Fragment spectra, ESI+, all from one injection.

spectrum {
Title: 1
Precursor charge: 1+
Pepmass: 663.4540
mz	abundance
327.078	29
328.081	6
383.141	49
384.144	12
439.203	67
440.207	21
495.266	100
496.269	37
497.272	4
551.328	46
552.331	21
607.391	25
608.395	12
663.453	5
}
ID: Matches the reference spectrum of Tris(2,4-di-tert-butylphenyl)phosphate. Formula C42H63O4P, ion [M+H]+, structure CC(C)(C)c1ccc(OP(=O)(Oc2ccc(C(C)(C)C)cc2C(C)(C)C)Oc2ccc(C(C)(C)C)cc2C(C)(C)C)c(C(C)(C)C)c1. Belongs to Organic phosphoric acids and derivatives. RT = 355 s.
Assigned peaks: 327.078: C18H16O4P+; 383.141: C22H24O4P+; 439.203: C26H32O4P+; 495.266: C30H40O4P+; 551.328: C34H48O4P+; 607.391: C38H56O4P+ loss of C4H8; 663.453: C42H64O4P+ precursor

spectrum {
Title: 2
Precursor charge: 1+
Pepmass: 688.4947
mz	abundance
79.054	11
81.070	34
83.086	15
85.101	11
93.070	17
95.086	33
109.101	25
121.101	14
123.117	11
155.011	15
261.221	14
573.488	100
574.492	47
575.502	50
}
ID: Ion formula C37H71NO8P+; adduct and structure open. Likely class: Glycerophospholipids. RT = 347 s.
Assigned peaks: 79.054: C6H7+; 81.070: C6H9+; 83.086: C6H11+; 85.101: C6H13+; 93.070: C7H9+; 95.086: C7H11+; 109.101: C8H13+; 121.101: C9H13+; 123.117: C9H15+; 155.011: C3H8O5P+; 261.221: C18H29O+

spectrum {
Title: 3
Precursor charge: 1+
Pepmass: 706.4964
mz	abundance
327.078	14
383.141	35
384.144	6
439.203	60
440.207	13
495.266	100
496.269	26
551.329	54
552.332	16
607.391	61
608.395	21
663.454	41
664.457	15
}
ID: Unknown. RT = 349 s

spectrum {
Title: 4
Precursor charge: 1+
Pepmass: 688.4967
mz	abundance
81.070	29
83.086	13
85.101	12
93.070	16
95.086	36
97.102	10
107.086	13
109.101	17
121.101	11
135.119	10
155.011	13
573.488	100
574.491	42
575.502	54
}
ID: Ion formula C37H71NO8P+; adduct and structure open. Likely class: Glycerophospholipids. RT = 353 s.
Assigned peaks: 81.070: C6H9+; 83.086: C6H11+; 85.101: C6H13+; 93.070: C7H9+; 95.086: C7H11+; 97.102: C7H13+; 107.086: C8H11+; 109.101: C8H13+; 121.101: C9H13+; 155.011: C3H8O5P+

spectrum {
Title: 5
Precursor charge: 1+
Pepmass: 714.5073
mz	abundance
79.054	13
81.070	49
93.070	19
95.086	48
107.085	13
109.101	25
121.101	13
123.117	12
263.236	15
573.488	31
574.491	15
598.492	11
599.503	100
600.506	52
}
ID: Level 3: PE 34:3 | C39H72NO8P | [M+H]+. RT = 340 s.
Assigned peaks: 79.054: C6H7+; 81.070: C6H9+; 93.070: C7H9+; 95.086: C7H11+; 107.085: C8H11+; 109.101: C8H13+; 121.101: C9H13+; 123.117: C9H15+; 263.236: C18H31O+; 573.488: C37H65O4+

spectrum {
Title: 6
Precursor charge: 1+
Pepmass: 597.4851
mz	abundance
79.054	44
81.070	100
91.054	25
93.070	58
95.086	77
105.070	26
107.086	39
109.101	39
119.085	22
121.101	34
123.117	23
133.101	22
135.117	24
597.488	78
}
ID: Ion formula C39H65O4+; adduct and structure open. Likely class: Glycerolipids. RT = 353 s.
Assigned peaks: 79.054: C6H7+; 81.070: C6H9+; 91.054: C7H7+; 93.070: C7H9+; 95.086: C7H11+; 105.070: C8H9+; 107.086: C8H11+; 109.101: C8H13+; 119.085: C9H11+; 121.101: C9H13+; 123.117: C9H15+; 133.101: C10H13+; 135.117: C10H15+; 597.488: C39H65O4+ precursor

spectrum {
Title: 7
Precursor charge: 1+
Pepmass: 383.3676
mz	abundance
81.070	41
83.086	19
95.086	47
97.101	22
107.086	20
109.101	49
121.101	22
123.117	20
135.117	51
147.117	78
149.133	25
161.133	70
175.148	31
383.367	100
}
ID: Ion formula C28H47+; adduct and structure open. Likely class: Steroids and steroid derivatives. RT = 341 s.
Assigned peaks: 81.070: C6H9+; 83.086: C6H11+; 95.086: C7H11+; 97.101: C7H13+; 107.086: C8H11+; 109.101: C8H13+; 121.101: C9H13+; 123.117: C9H15+; 135.117: C10H15+; 147.117: C11H15+; 149.133: C11H17+; 161.133: C12H17+; 175.148: C13H19+; 383.367: C28H47+ precursor
Chance of each structure: Campesterol, CC(C)C(C)CCC(C)C1CCC2C3CC=C4CC(O)CCC4(C)C3CCC12C as [M+H-H2O]+ 26%; 6alpha-hydroxycampestanol, CC(C)C(C)CCC(C)C1CCC2C3CC(O)C4CC(O)CCC4(C)C3CCC12C as [M+H-2H2O]+ 4%; something else 70%

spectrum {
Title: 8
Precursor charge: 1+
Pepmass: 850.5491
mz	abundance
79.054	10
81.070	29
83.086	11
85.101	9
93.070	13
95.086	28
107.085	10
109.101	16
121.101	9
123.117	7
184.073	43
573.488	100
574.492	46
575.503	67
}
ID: The ion is best explained as C43H81NO13P+. RT = 338 s.
Assigned peaks: 79.054: C6H7+; 81.070: C6H9+; 83.086: C6H11+; 85.101: C6H13+; 93.070: C7H9+; 95.086: C7H11+; 107.085: C8H11+; 109.101: C8H13+; 121.101: C9H13+; 123.117: C9H15+; 184.073: C5H15NO4P+; 573.488: C37H65O4+; 575.503: C37H67O4+

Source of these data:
Source: Zea mays with Bacillus subtilis
Acquired on: Q-Exactive
Preparation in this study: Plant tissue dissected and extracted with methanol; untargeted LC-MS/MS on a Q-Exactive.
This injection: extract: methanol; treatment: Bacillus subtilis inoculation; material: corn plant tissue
Dataset: Corn-Bacillus Interaction V
Tags: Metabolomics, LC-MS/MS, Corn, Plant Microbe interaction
